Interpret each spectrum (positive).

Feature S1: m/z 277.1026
84.0446 97 C4H6NO+; 85.0479 36; 101.0711 7 C4H9N2O+; 102.0551 14 C4H8NO2+; 130.0500 100 C5H8NO3+; 131.0535 63; 147.0766 37 C5H11N2O3+; 148.0612 23 C5H10NO4+; 148.0804 31; 168.0656 6 C8H10NO3+
Result: Ion C10H17N2O7+, likely [M+H]+ of C10H16N2O7; structure open. Likely class: Carboxylic acids and derivatives. Confidence 0.97. Observed at 72 s.
Possible structures for C10H16N2O7 [M+H]+ (probability): .gamma.-Glutamyl-L-glutamic Acid, NC(CCC(=O)NC(CCC(=O)O)C(=O)O)C(=O)O (0.10); something else (0.90)

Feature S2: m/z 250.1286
72.0811 25 C4H10N+; 73.0651 26 C4H9O+; 84.0446 54 C4H6NO+; 98.0602 34 C5H8NO+; 101.0599 76 C5H9O2+; 102.0551 38 C4H8NO2+; 114.0551 25 C5H8NO2+; 158.0815 44 C7H12NO3+; 214.1076 32 C10H16NO4+; 232.1183 100 C10H18NO5+
Result: Ion C10H20NO6+, likely [M+H]+ of C10H19NO6; structure open. Confidence 0.91. Observed at 73 s.
Possible structures for C10H19NO6 [M+H]+ (probability): Conagenin, CC(O)C(C)C(O)C(=O)NC(C)(CO)C(=O)O (0.30); something else (0.70)

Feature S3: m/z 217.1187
84.0446 13 C4H6NO+; 85.0286 5 C4H5O2+; 88.0759 5 C4H10NO+; 102.0551 4 C4H8NO2+; 126.0915 28 C7H12NO+; 130.0501 43 C5H8NO3+; 154.0865 100 C8H12NO2+; 171.1131 10 C8H15N2O2+; 200.0918 21 C9H14NO4+; 217.1174 10 precursor
Result: Ion C9H17N2O4+, likely [M+H]+ of C9H16N2O4; structure open. Likely class: Carboxylic acids and derivatives. Confidence 0.99. Observed at 88 s.
Possible structures for C9H16N2O4 [M+H]+ (probability): CC(=O)C(C)NC(CCC(N)=O)C(=O)O (in silico) (0.15); 5-amino-2-morpholin-4-yl-5-oxopentanoic acid, NC(=O)CCC(C(=O)O)N1CCOCC1 (0.13); something else (0.72)

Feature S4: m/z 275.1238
70.0655 12 C4H8N+; 86.0603 15 C4H8NO+; 114.0552 100 C5H8NO2+; 116.0707 15 C5H10NO2+; 128.0708 13 C6H10NO2+; 138.0551 8 C7H8NO2+; 142.0865 15 C7H12NO2+; 174.0765 16 C7H12NO4+; 186.0763 12 C8H12NO4+; 229.1187 8 C10H17N2O4+
Result: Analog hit: Deoxymugineic acid (DMA) | O=C(O)C(O)CCNC(CCN1CCC1C(=O)O)C(=O)O | [M+H]+ | delta -30.0106 | -CH2O. 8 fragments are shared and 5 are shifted. That gives C11H18N2O6 ([M+H]+). The link is tentative. Observed at 88 s.

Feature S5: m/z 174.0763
84.0446 30 C4H6NO+; 85.0286 5; 86.0602 20 C4H8NO+; 87.0442 7; 88.0759 4; 114.0551 100 C5H8NO2+; 128.0708 33 C6H10NO2+; 128.1072 6; 156.1022 8; 174.0766 24 precursor
Result: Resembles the [M+H]+ spectrum of N-acetyl-dl-glutamic acid (CC(=O)NC(CCC(=O)O)C(=O)O, m/z 190.0710); the precursor differs by -O. 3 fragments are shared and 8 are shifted. Formula C7H11NO4, [M+H]+. Probably one oxygen fewer (a deoxy form); the site is not known. The formula is firmer than the structure. May be an in-source fragment of S4. Observed at 89 s.

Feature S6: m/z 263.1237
84.0446 16 C4H6NO+; 87.0555 13 C3H7N2O+; 98.0602 60 C5H8NO+; 102.0551 10 C4H8NO2+; 133.0609 20 C4H9N2O3+; 134.0648 14; 144.0658 100 C6H10NO3+; 157.0975 12 C7H13N2O2+; 203.1028 23 C8H15N2O4+; 263.1244 38 precursor
Result: Ion C10H19N2O6+, likely [M+H]+ of C10H18N2O6; structure open. Likely class: Carboxylic acids and derivatives. Confidence 0.98. Observed at 90 s.

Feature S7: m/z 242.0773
83.0606 5 C4H7N2+; 95.0606 4 C5H7N2+; 110.0715 100 C5H8N3+; 136.0508 4; 152.0821 23 C7H10N3O+; 156.0771 28 C6H10N3O2+; 180.0770 4 C8H10N3O2+; 198.0876 6 C8H12N3O3+; 224.0677 8 C9H10N3O4+; 242.0777 7 precursor
Result: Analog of N-Acetylhistidine (CC(=O)NC(Cc1cnc[nH]1)C(=O)O); mass difference +43.9898, +CO2. (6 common, 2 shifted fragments) Likely C9H11N3O5, observed as [M+H]+. Most simply a carboxyl group added, position undetermined. The scaffold is a hypothesis. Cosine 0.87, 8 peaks. Observed at 90 s.

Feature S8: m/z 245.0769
84.0446 100 C4H6NO+; 85.0286 19 C4H5O2+; 87.0555 64 C3H7N2O+; 88.0395 57 C3H6NO2+; 130.0501 75 C5H8NO3+; 156.0658 20 C7H10NO3+; 182.0451 40 C8H8NO4+; 199.0715 17 C8H11N2O4+; 228.0505 20 C9H10NO6+; 245.0771 50 precursor
Result: The ion is C9H13N2O6+. Confidence 1.00. Observed at 91 s.

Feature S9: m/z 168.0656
84.0446 47 C4H6NO+; 94.0653 100 C6H8N+; 112.0759 10 C6H10NO+; 122.0602 70 C7H8NO+; 126.0551 16 C6H8NO2+; 140.0707 39 C7H10NO2+; 144.9583 11; 150.0551 28 C8H8NO2+; 150.0915 21; 168.0658 77 precursor
Result: The ion is C8H10NO3+. Confidence 0.99. Observed at 96 s.

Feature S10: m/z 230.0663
81.0338 20 C5H5O+; 96.0446 24 C5H6NO+; 120.0446 23 C7H6NO+; 122.0603 91 C7H8NO+; 148.0396 36 C8H6NO2+; 166.0502 100 C8H8NO3+; 168.0660 27 C8H10NO3+; 194.0450 21 C9H8NO4+; 212.0558 29 C9H10NO5+; 230.0663 27 precursor
Result: The ion is C9H12NO6+. Confidence 1.00. Observed at 97 s.

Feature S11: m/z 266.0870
88.0395 20 C3H6NO2+; 122.0603 46 C7H8NO+; 131.0580 26; 166.0503 75 C8H8NO3+; 168.0659 26 C8H10NO3+; 194.0451 21 C9H8NO4+; 202.0712 24 C8H12NO5+; 212.0559 39 C9H10NO5+; 230.0664 100 C9H12NO6+; 248.0771 77 C9H14NO7+
Result: Ion C9H16NO8+, likely [M+H]+ of C9H15NO8; structure open. Confidence 0.99. Observed at 97 s.
Possible structures for C9H15NO8 [M+H]+ (probability): O=C(O)CC(NCC(=O)C(O)C(O)CO)C(=O)O (in silico) (0.14); O=C(O)CC(NCC1(O)OCC(O)C1O)C(=O)O (in silico) (0.03); something else (0.83)

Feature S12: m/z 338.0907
84.0447 19 C4H6NO+; 164.0347 17 C8H6NO3+; 172.0609 9 C7H10NO4+; 176.0347 25 C9H6NO3+; 194.0453 19 C9H8NO4+; 198.0399 7 C8H8NO5+; 222.0404 18 C10H8NO5+; 240.0507 22 C10H10NO6+; 258.0612 77 C10H12NO7+; 276.0716 100 C10H14NO8+
Result: Precursor ion composition C12H20NO8S+; no structure assigned. Observed at 101 s.

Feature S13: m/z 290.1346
84.0445 82 C4H6NO+; 101.0710 6 C4H9N2O+; 116.0706 8 C5H10NO2+; 130.0499 6 C5H8NO3+; 144.0656 100 C6H10NO3+; 161.0922 43 C6H13N2O3+; 182.0812 4 C9H12NO3+
Result: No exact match. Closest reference: Glu-Gln, NC(=O)CCC(NC(=O)C(N)CCC(=O)O)C(=O)O ([M+H]+ 276.1190), shifted by +14.0157 (+CH2). (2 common, 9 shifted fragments) Likely C11H19N3O6, observed as [M+H]+. Probably one more CH2 (methylated form or homolog); the site is not known. Observed at 102 s.

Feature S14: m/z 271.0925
86.0603 50 C4H8NO+; 130.0501 34 C5H8NO3+; 146.0603 22 C9H8NO+; 164.0710 38 C9H10NO2+; 190.0502 39 C10H8NO3+; 192.0658 51 C10H10NO3+; 236.0557 100 C11H10NO5+; 253.0821 79 C11H13N2O5+; 254.0661 35 C11H12NO6+; 271.0925 61 precursor
Result: Ion C11H15N2O6+, likely [M+H]+ of C11H14N2O6; structure open. Likely class: Carboxylic acids and derivatives. Confidence 0.98. Observed at 103 s.

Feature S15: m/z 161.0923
70.0655 3; 84.0447 100 C4H6NO+; 84.0810 13 C5H10N+; 116.0708 9 C5H10NO2+; 120.0810 8; 144.0658 50 C6H10NO3+; 144.1022 3
Result: The ion is C6H13N2O3+. Confidence 1.00. Possibly an in-source product of S13. Observed at 104 s.

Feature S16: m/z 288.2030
70.0656 58 C4H8N+; 72.0812 24 C4H10N+; 112.0871 12 C5H10N3+; 130.0864 9 C6H12NO2+; 142.0976 8 C6H12N3O+; 172.1084 17 C7H14N3O2+; 175.1193 23 C6H15N4O2+; 229.1553 6 C11H21N2O3+; 271.1764 14 C12H23N4O3+; 288.2031 100 precursor
Result: Ion C12H26N5O3+, likely [M+H]+ of C12H25N5O3; structure open. Confidence 0.99. Observed at 104 s.

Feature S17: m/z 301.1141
84.0447 100 C4H6NO+; 129.0661 25 C5H9N2O2+; 130.0502 76 C5H8NO3+; 135.0555 17 C7H7N2O+; 144.0771 32 C5H10N3O2+; 172.0720 19 C6H10N3O3+; 226.0827 22 C9H12N3O4+; 238.0827 23 C10H12N3O4+; 284.0879 15 C11H14N3O6+; 301.1139 16 precursor
Result: Ion C11H17N4O6+, likely [M+H]+ of C11H16N4O6; structure open. Likely class: Carboxylic acids and derivatives. Confidence 0.84. Observed at 104 s.
Possible structures for C11H16N4O6 [M+H]+ (probability): N#CCC(NC(=O)CCC(N)C(=O)O)C(=O)NCC(=O)O (in silico) (0.11); something else (0.89)

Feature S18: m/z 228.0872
87.0443 17 C4H7O2+; 124.0395 18 C6H6NO2+; 148.0760 23 C9H10NO+; 164.0710 25 C9H10NO2+; 192.0659 40 C10H10NO3+; 210.0766 100 C10H12NO4+; 228.0869 20 precursor
Result: Ion C10H14NO5+, likely [M+H]+ of C10H13NO5; structure open. Confidence 0.84. Observed at 105 s.

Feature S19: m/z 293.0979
84.0447 51 C4H6NO+; 114.0552 27 C5H8NO2+; 130.0501 100 C5H8NO3+; 142.0502 44 C6H8NO3+; 184.0608 15 C8H10NO4+; 194.0452 22 C9H8NO4+; 230.0663 26 C9H12NO6+; 240.0508 21 C10H10NO6+; 258.0611 16 C10H12NO7+; 293.0987 17 precursor
Result: Ion C10H17N2O8+, likely [M+H]+ of C10H16N2O8; structure open. Likely class: Carboxylic acids and derivatives. Confidence 0.99. Observed at 105 s.

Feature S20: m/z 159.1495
71.0495 6 C4H7O+; 72.0812 60 C4H10N+; 88.0759 3; 100.0759 11 C5H10NO+; 142.1230 100 C8H16NO+; 159.1496 15 precursor
Result: Ion C8H19N2O+, likely [M+H]+ of C8H18N2O; structure open. Likely class: Carboximidic acids and derivatives. Confidence 0.98. Observed at 106 s.
Possible structures for C8H18N2O [M+H]+ (probability): CCC=C(O)NCCCCN (in silico) (0.12); something else (0.88)

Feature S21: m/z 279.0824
110.0239 56 C5H4NO2+; 133.0610 73 C4H9N2O3+; 140.0345 54 C6H6NO3+; 166.0536 58; 174.0401 53 C6H8NO5+; 220.0458 100 C7H10NO7+; 226.0353 55 C9H8NO6+; 233.0774 57 C8H13N2O6+; 261.0720 85 C9H13N2O7+; 279.0821 52 precursor
Result: Ion C9H15N2O8+, likely [M+H]+ of C9H14N2O8; structure open. Confidence 0.98. Observed at 107 s.
Possible structures for C9H14N2O8 [M+H]+ (probability): NC(=O)CC(NC(C(=O)O)C(O)CC(=O)O)C(=O)O (in silico) (0.13); something else (0.87)

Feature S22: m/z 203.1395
72.0812 23 C4H10N+; 86.0966 100 C5H12N+; 89.1075 6 C4H13N2+; 114.0915 5 C6H12NO+; 115.0755 3; 144.0658 4 C6H10NO3+; 168.1386 13; 185.1651 4; 186.1492 16
Result: Ion C9H19N2O3+, likely [M+H]+ of C9H18N2O3; structure open. Likely class: Carboxylic acids and derivatives. Confidence 0.95. Observed at 108 s.
Possible structures for C9H18N2O3 [M+H]+ (probability): Leu-ala, CC(C)CC(N)C(=O)NC(C)C(=O)O (0.07); 5-(4-aminobutylamino)-5-oxopentanoic acid, NCCCCNC(=O)CCCC(=O)O (in silico) (0.06); something else (0.87)

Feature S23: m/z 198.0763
70.0655 5 C4H8N+; 87.0443 24 C4H7O2+; 96.0444 4 C5H6NO+; 110.0602 6 C6H8NO+; 112.0395 46 C5H6NO2+; 152.0708 6 C8H10NO2+; 162.0551 4 C9H8NO2+; 163.0393 6 C9H7O3+; 180.0658 47 C9H10NO3+; 198.0764 100 precursor
Result: Ion C9H12NO4+, likely [M+H]+ of C9H11NO4; structure open. Confidence 0.82. Observed at 108 s.

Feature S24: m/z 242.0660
85.0286 5 C4H5O2+; 112.0394 17 C5H6NO2+; 150.0553 54 C8H8NO2+; 155.0467 6; 178.0502 60 C9H8NO3+; 196.0607 27 C9H10NO4+; 196.0967 3; 206.0452 20 C10H8NO4+; 224.0559 23 C10H10NO5+; 242.0663 100 precursor
Result: The ion is C10H12NO6+. Likely class: Carboxylic acids and derivatives. Confidence 1.00. Observed at 115 s.

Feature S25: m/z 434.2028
91.0544 8 C7H7+; 119.0493 20 C8H7O+; 123.0442 32 C7H7O2+; 136.0759 99; 147.0443 15 C9H7O2+; 165.0549 82 C9H9O3+; 182.0815 100 C9H12NO3+
Result: Level 4: C19H32NO10+. Observed at 118 s.

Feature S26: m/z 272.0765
146.0603 22 C9H8NO+; 147.0680 19 C9H9NO+•; 148.0395 13 C8H6NO2+; 162.0552 10 C9H8NO2+; 190.0501 42 C10H8NO3+; 192.0657 24 C10H10NO3+; 208.0608 9 C10H10NO4+; 236.0556 37 C11H10NO5+; 254.0661 100 C11H12NO6+; 272.0764 37 precursor
Result: The ion is C11H14NO7+. Likely class: Carboxylic acids and derivatives. Confidence 1.00. Observed at 120 s.

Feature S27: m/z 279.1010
90.0374 8 C3H8NS+; 98.0602 78 C5H8NO+; 102.0552 28 C4H8NO2+; 136.0429 32 C4H10NO2S+; 144.0658 100 C6H10NO3+; 174.0586 49 C7H12NO2S+; 219.0579 9; 233.0961 13 C9H17N2O3S+; 237.0909 26 C8H17N2O4S+; 279.1008 74 precursor
Result: Ion C10H19N2O5S+, likely [M+H]+ of C10H18N2O5S; structure open. Confidence 0.99. Observed at 135 s.
Possible structures for C10H18N2O5S [M+H]+ (probability): CC(=O)NC(CCSCCC(N)C(=O)O)C(=O)O (in silico) (0.17); something else (0.83)

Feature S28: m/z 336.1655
86.0602 14 C4H8NO+; 87.0443 35 C4H7O2+; 98.0602 23 C5H8NO+; 101.0599 18 C5H9O2+; 126.0552 15 C6H8NO2+; 188.0921 37 C8H14NO4+; 228.1235 80 C11H18NO4+; 244.1185 17 C11H18NO5+; 318.1551 100 C14H24NO7+; 336.1658 58 precursor
Result: Ion C14H26NO8+, likely [M+H]+ of C14H25NO8; structure open. Confidence 0.80. Observed at 138 s.

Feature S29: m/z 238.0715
94.0653 7 C6H8N+; 120.0117 12; 122.0602 7 C7H8NO+; 123.0681 7; 142.0502 6 C6H8NO3+; 150.0553 100 C8H8NO2+; 168.0659 5 C8H10NO3+; 192.0658 9 C10H10NO3+; 220.0977 6; 238.0716 33 precursor
Result: Ion C11H12NO5+, likely [M+H]+ of C11H11NO5; structure open. Confidence 0.83. Observed at 142 s.

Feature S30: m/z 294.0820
84.0447 100 C4H6NO+; 114.0552 28 C5H8NO2+; 126.0552 28 C6H8NO2+; 130.0501 65 C5H8NO3+; 142.0502 43 C6H8NO3+; 148.0607 32 C5H10NO4+; 194.0452 40 C9H8NO4+; 230.0666 33 C9H12NO6+; 248.0769 65 C9H14NO7+; 294.0820 79 precursor
Result: Formula only (level 4): C10H15NO9, [M+H]+. Observed at 148 s.

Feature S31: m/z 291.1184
84.0447 100 C4H6NO+; 98.9755 9; 102.0551 20 C4H8NO2+; 116.9861 9; 130.0500 11 C5H8NO3+; 142.0501 10 C6H8NO3+; 144.0658 68 C6H10NO3+; 162.0764 47 C6H12NO4+; 174.9919 11; 193.0024 13
Result: Ion C11H19N2O7+, likely [M+H]+ of C11H18N2O7; structure open. Confidence 0.98. Observed at 150 s.
Possible structures for C11H18N2O7 [M+H]+ (probability): COC(=O)C(CCC(=O)O)NC(=O)CCC(N)C(=O)O (in silico) (0.12); something else (0.88)

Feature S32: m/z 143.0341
81.0338 3 C5H5O+; 83.0128 2 C4H3O2+; 83.0606 1; 84.0445 2; 97.0286 45 C5H5O2+; 97.0648 3; 115.0392 2 C5H7O3+; 125.0235 36 C6H5O3+; 125.0597 2; 143.0342 100 precursor
Result: Ion C6H7O4+, likely [M+H]+ of C6H6O4; structure open. Confidence 0.73. Observed at 150 s.

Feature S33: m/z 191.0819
134.0602 9 C8H8NO+; 146.0602 18 C9H8NO+; 162.0552 100 C9H8NO2+; 173.0713 22 C10H9N2O+; 174.0552 24 C10H8NO2+; 191.0825 18 precursor
Result: Ion C10H11N2O2+, likely [M+H]+ of C10H10N2O2; structure open. Confidence 0.88. Observed at 152 s.

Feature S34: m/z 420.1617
86.0602 10 C4H8NO+; 114.0551 45 C5H8NO2+; 185.0923 14 C8H13N2O3+; 200.0555 9 C8H10NO5+; 218.0664 8 C8H12NO6+; 241.0821 9 C10H13N2O5+; 257.1134 10 C11H17N2O5+; 286.1396 5 C12H20N3O5+; 301.1028 100 C12H17N2O7+; 402.1515 67 C16H24N3O9+
Result: Ion C16H26N3O10+, likely [M+H]+ of C16H25N3O10; structure open. Likely class: Carboxylic acids and derivatives. Confidence 0.95. Observed at 157 s.

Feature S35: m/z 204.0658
84.0446 8 C4H6NO+; 85.0286 6 C4H5O2+; 86.0967 7; 97.0286 7 C5H5O2+; 114.0552 8; 126.0551 8; 130.0654 86 C9H8N+; 158.0604 98 C10H8NO+; 176.0709 100 C10H10NO2+; 204.0657 23 precursor
Result: The ion is C11H10NO3+. Likely class: Quinolines and derivatives. Confidence 1.00. Observed at 158 s.

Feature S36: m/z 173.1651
72.0812 49 C4H10N+; 85.0650 6 C5H9O+; 86.0966 27 C5H12N+; 114.0915 3; 146.0601 6; 155.0605 3; 156.1386 100 C9H18NO+; 173.1651 20 precursor
Result: Ion C9H21N2O+, likely [M+H]+ of C9H20N2O; structure open. Likely class: Carboximidic acids and derivatives. Confidence 0.97. Observed at 158 s.

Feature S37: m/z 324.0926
81.0338 37 C5H5O+; 84.0446 100 C4H6NO+; 97.0286 74 C5H5O2+; 134.0602 61 C8H8NO+; 162.0553 49 C9H8NO2+; 208.0609 65 C10H10NO4+; 226.0715 77 C10H12NO5+; 288.0713 72 C11H14NO8+; 306.0818 60 C11H16NO9+; 324.0926 39 precursor
Result: Ion C11H18NO10+, likely [M+H]+ of C11H17NO10; structure open. Likely class: Carboxylic acids and derivatives. Confidence 0.98. Observed at 159 s.
Possible structures for C11H17NO10 [M+H]+ (probability): O=C(O)CCC(NC(=O)C1OC(O)C(O)C(O)C1O)C(=O)O (in silico) (0.12); O=C(O)C(CCNC(=O)C1OC(O)C(O)C(O)C1O)C(=O)O (0.06); something else (0.82)

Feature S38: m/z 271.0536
84.0811 5 C5H10N+; 97.0285 3; 109.0374 8 C3H6N2NaO+; 138.0164 5 C4H5NNaO3+; 155.0430 45 C4H8N2NaO3+; 157.0111 41 C4H6NaO5+; 180.9296 2; 182.0428 7 C6H9NNaO4+; 254.0274 71 C8H9NNaO7+; 271.0538 100 precursor
Result: Ion C8H12N2NaO7+, likely [M+Na]+ of C8H12N2O7; structure open. Confidence 0.99. Observed at 161 s.
Possible structures for C8H12N2O7 [M+Na]+ (probability): NC(=O)CC(NC(=O)COCC(=O)O)C(=O)O (in silico) (0.08); NC(=O)CC(NC(=O)C(O)CC(=O)O)C(=O)O (in silico) (0.05); something else (0.87)

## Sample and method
Organism: Solanum lycopersicum
Acquired on: Q Exactive
Study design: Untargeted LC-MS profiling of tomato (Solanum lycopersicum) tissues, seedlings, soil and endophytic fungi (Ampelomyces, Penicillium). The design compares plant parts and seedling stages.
Material: Skin
Extract: methanol-water (1:1)
Method: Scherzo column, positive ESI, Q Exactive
Study: Tomato Endophyte Positive Mode
Keywords: Tomato, Endophyte
